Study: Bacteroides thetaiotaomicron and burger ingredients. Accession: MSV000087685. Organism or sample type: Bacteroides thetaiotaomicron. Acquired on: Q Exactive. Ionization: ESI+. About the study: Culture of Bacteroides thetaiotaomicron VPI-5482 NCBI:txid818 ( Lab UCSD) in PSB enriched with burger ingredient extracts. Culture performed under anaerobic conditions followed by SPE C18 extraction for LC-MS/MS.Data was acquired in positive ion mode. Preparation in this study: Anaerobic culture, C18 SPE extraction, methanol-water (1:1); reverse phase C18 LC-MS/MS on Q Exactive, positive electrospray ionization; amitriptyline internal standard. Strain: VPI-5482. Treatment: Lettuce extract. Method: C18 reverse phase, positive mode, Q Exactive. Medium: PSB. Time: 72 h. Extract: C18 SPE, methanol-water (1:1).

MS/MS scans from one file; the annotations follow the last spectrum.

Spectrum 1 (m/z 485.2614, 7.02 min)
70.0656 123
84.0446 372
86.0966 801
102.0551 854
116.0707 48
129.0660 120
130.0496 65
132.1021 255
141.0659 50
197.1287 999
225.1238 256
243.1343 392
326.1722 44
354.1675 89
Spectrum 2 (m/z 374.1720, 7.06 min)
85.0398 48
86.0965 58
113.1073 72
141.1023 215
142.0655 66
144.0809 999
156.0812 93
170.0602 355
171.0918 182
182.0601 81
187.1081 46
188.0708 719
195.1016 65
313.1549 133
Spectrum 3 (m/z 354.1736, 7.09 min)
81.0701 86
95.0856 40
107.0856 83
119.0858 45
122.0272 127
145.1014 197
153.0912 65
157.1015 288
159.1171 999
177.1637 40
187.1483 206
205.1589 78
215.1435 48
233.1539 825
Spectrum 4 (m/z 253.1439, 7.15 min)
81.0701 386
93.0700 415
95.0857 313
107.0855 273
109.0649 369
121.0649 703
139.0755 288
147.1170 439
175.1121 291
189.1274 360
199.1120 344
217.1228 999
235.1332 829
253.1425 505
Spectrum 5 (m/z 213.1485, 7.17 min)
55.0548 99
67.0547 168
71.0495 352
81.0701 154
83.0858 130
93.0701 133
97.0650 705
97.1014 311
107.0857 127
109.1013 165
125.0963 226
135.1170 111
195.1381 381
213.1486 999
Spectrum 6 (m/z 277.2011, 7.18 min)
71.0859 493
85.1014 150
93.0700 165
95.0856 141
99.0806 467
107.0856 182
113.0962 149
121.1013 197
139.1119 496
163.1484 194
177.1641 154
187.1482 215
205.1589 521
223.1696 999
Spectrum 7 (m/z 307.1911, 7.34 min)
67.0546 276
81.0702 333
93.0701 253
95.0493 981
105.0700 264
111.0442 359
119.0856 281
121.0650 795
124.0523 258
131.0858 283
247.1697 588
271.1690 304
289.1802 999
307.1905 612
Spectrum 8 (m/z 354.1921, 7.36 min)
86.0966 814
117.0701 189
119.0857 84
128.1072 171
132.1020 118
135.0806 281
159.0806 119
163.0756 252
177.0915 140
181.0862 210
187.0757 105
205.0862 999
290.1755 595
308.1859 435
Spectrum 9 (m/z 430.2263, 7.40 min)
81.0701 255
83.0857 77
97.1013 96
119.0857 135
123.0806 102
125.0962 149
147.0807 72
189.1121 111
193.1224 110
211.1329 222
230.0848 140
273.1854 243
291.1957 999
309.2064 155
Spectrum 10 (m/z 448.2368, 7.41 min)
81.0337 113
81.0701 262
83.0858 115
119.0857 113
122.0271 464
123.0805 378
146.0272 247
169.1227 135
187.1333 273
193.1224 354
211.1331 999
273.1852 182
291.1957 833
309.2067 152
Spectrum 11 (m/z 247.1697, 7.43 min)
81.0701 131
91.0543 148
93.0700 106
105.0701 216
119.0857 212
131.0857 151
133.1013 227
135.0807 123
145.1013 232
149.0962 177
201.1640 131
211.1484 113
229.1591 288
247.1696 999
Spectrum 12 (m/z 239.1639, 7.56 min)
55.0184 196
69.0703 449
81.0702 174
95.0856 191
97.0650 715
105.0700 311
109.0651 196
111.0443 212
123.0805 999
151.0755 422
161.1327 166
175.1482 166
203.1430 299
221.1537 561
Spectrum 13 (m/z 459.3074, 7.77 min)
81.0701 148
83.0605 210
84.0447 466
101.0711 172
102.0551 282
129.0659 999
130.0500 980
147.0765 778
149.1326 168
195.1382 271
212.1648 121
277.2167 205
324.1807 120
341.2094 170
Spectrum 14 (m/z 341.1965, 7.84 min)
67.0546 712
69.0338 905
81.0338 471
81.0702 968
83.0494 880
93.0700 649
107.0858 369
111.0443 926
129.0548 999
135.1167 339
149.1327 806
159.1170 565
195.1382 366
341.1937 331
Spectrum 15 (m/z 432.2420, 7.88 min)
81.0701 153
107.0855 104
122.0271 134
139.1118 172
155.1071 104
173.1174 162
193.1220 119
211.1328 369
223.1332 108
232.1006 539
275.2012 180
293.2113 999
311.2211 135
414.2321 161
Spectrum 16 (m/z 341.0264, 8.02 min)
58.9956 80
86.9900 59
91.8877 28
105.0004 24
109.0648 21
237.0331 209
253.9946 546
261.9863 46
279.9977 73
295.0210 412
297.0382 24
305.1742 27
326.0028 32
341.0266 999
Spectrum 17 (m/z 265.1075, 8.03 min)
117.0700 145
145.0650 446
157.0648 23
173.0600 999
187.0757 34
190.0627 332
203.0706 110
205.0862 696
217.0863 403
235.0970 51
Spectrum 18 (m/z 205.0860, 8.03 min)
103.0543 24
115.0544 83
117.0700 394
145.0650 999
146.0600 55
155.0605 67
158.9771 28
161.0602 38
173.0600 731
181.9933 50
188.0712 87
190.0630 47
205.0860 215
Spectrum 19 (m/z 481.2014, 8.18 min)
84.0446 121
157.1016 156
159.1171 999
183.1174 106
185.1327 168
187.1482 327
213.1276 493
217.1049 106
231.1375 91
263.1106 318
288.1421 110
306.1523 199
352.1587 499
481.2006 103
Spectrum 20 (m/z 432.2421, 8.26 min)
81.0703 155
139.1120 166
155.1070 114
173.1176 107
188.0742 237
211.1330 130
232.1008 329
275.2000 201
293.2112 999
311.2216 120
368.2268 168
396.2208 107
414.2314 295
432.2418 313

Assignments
1 (485.2614): Likely formula C22H36N4O8 ([M+H]+, ion C22H37N4O8+). Class: Polypeptides. (p = 0.91).
Peaks:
  326.1722 C15H24N3O5+
  243.1343 C11H19N2O4+
  225.1238 C11H17N2O3+
  197.1287 C10H17N2O2+
  141.0659 C6H9N2O2+
  132.1021 C6H14NO2+
  130.0496 C5H8NO3+
  129.0660 C5H9N2O2+
  116.0707 C5H10NO2+
  102.0551 C4H8NO2+
  86.0966 C5H12N+
  84.0446 C4H6NO+
  70.0656 C4H8N+
2 (374.1720): Likely formula C19H23N3O5 ([M+H]+, ion C19H24N3O5+). (p = 0.92).
Peaks:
  313.1549 C18H21N2O3+ (CH3NO2 lost)
  195.1016 C11H15O3+
  188.0708 C11H10NO2+
  187.1081 C8H15N2O3+
  182.0601 C12H8NO+
  171.0918 C11H11N2+
  170.0602 C11H8NO+
  156.0812 C11H10N+
  144.0809 C10H10N+
  142.0655 C10H8N+
  141.1023 C7H13N2O+
  113.1073 C6H13N2+
  86.0965 C5H12N+
  85.0398 C3H5N2O+
3 (354.1736): The ion is C18H28NO4S+. (p = 1.00).
Peaks:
  233.1539 C15H21O2+
  215.1435 C15H19O+
  205.1589 C14H21O+
  187.1483 C14H19+
  177.1637 C13H21+
  159.1171 C12H15+
  157.1015 C12H13+
  153.0912 C9H13O2+
  145.1014 C11H13+
  122.0272 C3H8NO2S+
  119.0858 C9H11+
  107.0856 C8H11+
  81.0701 C6H9+
4 (253.1439): The ion is C14H21O4+. (p = 1.00).
Peaks:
  253.1425 precursor
  235.1332 C14H19O3+ (H2O lost)
  217.1228 C14H17O2+ (2 H2O lost)
  199.1120 C14H15O+ (3 H2O lost)
  189.1274 C13H17O+ (CH2O2 + H2O lost)
  175.1121 C12H15O+ (C2H6O3 lost)
  147.1170 C11H15+
  139.0755 C8H11O2+
  121.0649 C8H9O+
  109.0649 C7H9O+
  107.0855 C8H11+
  95.0857 C7H11+
  93.0700 C7H9+
  81.0701 C6H9+
5 (213.1485): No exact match. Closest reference: 12-Hydroxy lauric acid, O=C(O)CCCCCCCCCCCO ([M+H-H2O]+ 199.1693), shifted by +13.9793 (+O -H2). Ion formula C12H21O3+. Treat the relationship as a lead only.
Peaks:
  213.1486 precursor
  195.1381 C12H19O2+ (H2O lost)
  135.1170 C10H15+ (C2H6O3 lost)
  125.0963 C8H13O+ (C4H8O2 lost)
  109.1013 C8H13+
  107.0857 C8H11+
  97.1014 C7H13+
  97.0650 C6H9O+
  93.0701 C7H9+
  83.0858 C6H11+
  81.0701 C6H9+
  71.0495 C4H7O+
  67.0547 C5H7+
  55.0548 C4H7+
6 (277.2011): Likely formula C14H28O5 ([M+H]+, ion C14H29O5+).
Peaks:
  223.1696 C14H23O2+ (3 H2O lost)
  205.1589 C14H21O+ (H8O4 lost)
  187.1482 C14H19+ (H10O5 lost)
  177.1641 C13H21+
  163.1484 C12H19+
  139.1119 C9H15O+
  121.1013 C9H13+
  113.0962 C7H13O+
  107.0856 C8H11+
  99.0806 C6H11O+
  95.0856 C7H11+
  93.0700 C7H9+
  85.1014 C6H13+
  71.0859 C5H11+
7 (307.1911): The ion is C18H27O4+.
Peaks:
  307.1905 precursor
  289.1802 C18H25O3+ (H2O lost)
  271.1690 C18H23O2+ (2 H2O lost)
  247.1697 C16H23O2+ (C2H4O2 lost)
  131.0858 C10H11+
  124.0523 C7H8O2+•
  121.0650 C8H9O+
  119.0856 C9H11+
  111.0442 C6H7O2+
  105.0700 C8H9+
  95.0493 C6H7O+
  93.0701 C7H9+
  81.0702 C6H9+
  67.0546 C5H7+
8 (354.1921): Likely formula C18H27NO6 ([M+H]+, ion C18H28NO6+). Class: Carboxylic acids and derivatives.
Peaks:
  308.1859 C17H26NO4+ (CH2O2 lost)
  290.1755 C17H24NO3+ (CH2O2 + H2O lost)
  205.0862 C12H13O3+
  187.0757 C12H11O2+
  181.0862 C10H13O3+
  177.0915 C11H13O2+
  163.0756 C10H11O2+
  159.0806 C11H11O+
  135.0806 C9H11O+
  132.1020 C6H14NO2+
  128.1072 C7H14NO+
  119.0857 C9H11+
  117.0701 C9H9+
  86.0966 C5H12N+
Candidates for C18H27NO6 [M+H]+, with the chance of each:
  CCC(C)C(NC(=O)CC1CCC(=O)C1CC=CCC(=O)O)C(=O)O, p=47%
  something else, p=53%
9 (430.2263): Likely formula C21H35NO6S ([M+H]+, ion C21H36NO6S+). (p = 0.80).
Peaks:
  309.2064 C18H29O4+
  291.1957 C18H27O3+
  273.1854 C18H25O2+
  230.0848 C10H16NO3S+
  211.1329 C12H19O3+
  193.1224 C12H17O2+
  189.1121 C9H17O4+
  147.0807 C10H11O+
  125.0962 C8H13O+
  123.0806 C8H11O+
  119.0857 C9H11+
  97.1013 C7H13+
  83.0857 C6H11+
  81.0701 C6H9+
10 (448.2368): Likely formula C21H37NO7S ([M+H]+, ion C21H38NO7S+).
Peaks:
  309.2067 C18H29O4+
  291.1957 C18H27O3+
  273.1852 C18H25O2+
  211.1331 C12H19O3+
  193.1224 C12H17O2+
  187.1333 C10H19O3+
  169.1227 C10H17O2+
  146.0272 C5H8NO2S+
  123.0805 C8H11O+
  122.0271 C3H8NO2S+
  119.0857 C9H11+
  83.0858 C6H11+
  81.0701 C6H9+
  81.0337 C5H5O+
11 (247.1697): The ion is C16H23O2+.
Peaks:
  247.1696 precursor
  229.1591 C16H21O+ (H2O lost)
  211.1484 C16H19+ (2 H2O lost)
  201.1640 C15H21+ (CH2O2 lost)
  149.0962 C10H13O+ (C6H10O lost)
  145.1013 C11H13+
  135.0807 C9H11O+
  133.1013 C10H13+
  131.0857 C10H11+
  119.0857 C9H11+
  105.0701 C8H9+
  93.0700 C7H9+
  91.0543 C7H7+
  81.0701 C6H9+
12 (239.1639): Level 3: related to the [M+H-H2O]+ ion of 5-hydroxyculmorin, CC1(C)C(O)CCC2(C)C3C(O)CC2(C)C(O)C31, with +O -CH2 (+1.9793 Da). Ion formula C14H23O3+. Treat the relationship as a lead only.
Peaks:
  221.1537 C14H21O2+ (H2O lost)
  203.1430 C14H19O+ (2 H2O lost)
  175.1482 C13H19+ (CH2O2 + H2O lost)
  161.1327 C12H17+ (C2H6O3 lost)
  151.0755 C9H11O2+ (C5H12O lost)
  123.0805 C8H11O+
  111.0443 C6H7O2+
  109.0651 C7H9O+
  105.0700 C8H9+
  97.0650 C6H9O+
  95.0856 C7H11+
  81.0702 C6H9+
  69.0703 C5H9+
13 (459.3074): Likely formula C23H42N2O7 ([M+H]+, ion C23H43N2O7+). Class: Carboxylic acids and derivatives. (p = 0.94).
Peaks:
  277.2167 C18H29O2+
  212.1648 C12H22NO2+
  195.1382 C12H19O2+
  149.1326 C11H17+
  147.0765 C5H11N2O3+
  130.0500 C5H8NO3+
  129.0659 C5H9N2O2+
  102.0551 C4H8NO2+
  101.0711 C4H9N2O+
  84.0447 C4H6NO+
  83.0605 C4H7N2+
  81.0701 C6H9+
14 (341.1965): The ion is best explained as C18H29O6+.
Peaks:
  341.1937 precursor
  195.1382 C12H19O2+
  159.1170 C12H15+
  149.1327 C11H17+
  135.1167 C10H15+
  129.0548 C6H9O3+
  111.0443 C6H7O2+
  107.0858 C8H11+
  93.0700 C7H9+
  83.0494 C5H7O+
  81.0702 C6H9+
  81.0338 C5H5O+
  69.0338 C4H5O+
  67.0546 C5H7+
15 (432.2420): Ion formula probably C21H38NO6S+.
Peaks:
  414.2321 C21H36NO5S+ (H2O lost)
  311.2211 C18H31O4+
  293.2113 C18H29O3+
  275.2012 C18H27O2+
  232.1006 C10H18NO3S+
  223.1332 C13H19O3+
  211.1328 C12H19O3+
  193.1220 C12H17O2+
  173.1174 C9H17O3+
  155.1071 C9H15O2+
  139.1118 C9H15O+
  122.0271 C3H8NO2S+
  107.0855 C8H11+
  81.0701 C6H9+
16 (341.0264): Likely formula C13H12N2O5S2 ([M+H]+, ion C13H13N2O5S2+). Class: Carboxylic acids and derivatives.
Peaks:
  341.0266 precursor
  295.0210 C12H11N2O3S2+ (CH2O2 lost)
  279.9977 C11H8N2O3S2+•
  253.9946 C10H8NO3S2+ (C3H5NO2 lost)
  237.0331 C10H9N2O3S+
  105.0004 C3H5O2S+
  86.9900 C3H3OS+
  58.9956 C2H3S+
17 (265.1075): The ion is C14H17O5+.
Peaks:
  235.0970 C13H15O4+ (CH2O lost)
  217.0863 C13H13O3+ (CH4O2 lost)
  205.0862 C12H13O3+ (C2H4O2 lost)
  203.0706 C12H11O3+ (C2H6O2 lost)
  190.0627 C11H10O3+•
  173.0600 C11H9O2+ (C3H8O3 lost)
  145.0650 C10H9O+
  117.0700 C9H9+
18 (205.0860): The ion is C12H13O3+. Class: Naphthalenes. (p = 1.00).
Peaks:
  205.0860 precursor
  173.0600 C11H9O2+ (CH4O lost)
  145.0650 C10H9O+ (C2H4O2 lost)
  117.0700 C9H9+ (C3H4O3 lost)
  115.0544 C9H7+ (C3H6O3 lost)
19 (481.2014): Likely formula C23H32N2O7S ([M+H]+, ion C23H33N2O7S+). Class: Prenol lipids. (p = 0.92).
Peaks:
  481.2006 precursor
  352.1587 C18H26NO4S+
  306.1523 C17H24NO2S+
  288.1421 C17H22NOS+
  263.1106 C15H19O2S+
  231.1375 C15H19O2+
  217.1049 C14H17S+
  213.1276 C15H17O+
  187.1482 C14H19+
  185.1327 C14H17+
  183.1174 C14H15+
  159.1171 C12H15+
  157.1016 C12H13+
  84.0446 C4H6NO+
Candidates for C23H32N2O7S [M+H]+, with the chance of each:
  C=C1CCC2C(CSCC(NC(=O)CCC(N)C(=O)O)C(=O)O)C(=O)OC2C2C(=C)CCC12 (in silico), p=17%
  something else, p=83%
20 (432.2421): Ion formula probably C21H38NO6S+.
Peaks:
  432.2418 precursor
  414.2314 C21H36NO5S+ (H2O lost)
  396.2208 C21H34NO4S+ (2 H2O lost)
  368.2268 C20H34NO3S+ (CH2O2 + H2O lost)
  311.2216 C18H31O4+
  293.2112 C18H29O3+
  275.2000 C18H27O2+
  232.1008 C10H18NO3S+
  211.1330 C12H19O3+
  188.0742 C8H14NO2S+
  173.1176 C9H17O3+
  155.1070 C9H15O2+
  139.1120 C9H15O+
  81.0703 C6H9+
